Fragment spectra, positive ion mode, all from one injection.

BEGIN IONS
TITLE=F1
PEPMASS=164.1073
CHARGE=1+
164.1073 100 precursor
119.0495 52 C8H7O+ (loss of C2H7N)
72.0447 35 C3H6NO+ (loss of C7H8)
105.0337 21 C7H5O+ (loss of C3H9N)
93.0700 13 C7H9+ (loss of C3H5NO)
124.0873 12
89.0599 8
120.0810 7 C8H10N+ (loss of C2H4O)
105.0702 6 C8H9+ (loss of C2H5NO)
142.9673 5
120.0530 5
57.0705 4 C4H9+
100.0244 4
147.0805 4 C10H11O+ (loss of NH3)
111.9297 4
106.0372 4
60.0814 3 C3H10N+
146.0815 3
END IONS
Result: The ion is C10H14NO+. Confidence 1.00. tR 3.2 min.

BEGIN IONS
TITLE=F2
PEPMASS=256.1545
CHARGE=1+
74.0968 100 C4H12N+
123.0808 13 C8H11O+
89.0598 13 C4H9O2+
133.0862 12 C6H13O3+
95.0857 11 C7H11+
140.0687 8
239.1278 8 C13H19O4+ (loss of NH3)
135.1171 8 C10H15+
232.9286 6
89.9598 6
239.1489 6
121.1013 6 C9H13+
111.0445 6 C6H7O2+
143.1019 5
137.0963 5 C9H13O+
130.9954 4
75.9880 4
58.0657 4
END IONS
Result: Tentative composition C13H22NO4+. Confidence 0.51. tR 3.2 min.

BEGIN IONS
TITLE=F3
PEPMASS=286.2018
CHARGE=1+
85.0286 100 C4H5O2+
286.2017 42 precursor
227.1280 11 C12H19O4+ (loss of C3H9N)
60.0813 9 C3H10N+
86.0320 5
97.1014 4 C7H13+
125.0966 2
144.1024 2
END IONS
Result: The ion is C15H28NO4+. Likely class: Fatty Acyls. Confidence 1.00. tR 3.1 min.

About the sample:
Source: Homo sapiens
Mass spectrometer: Q Exactive
This injection: material: serum
Title: U19 T1000 Serum Untargeted Metabolomics
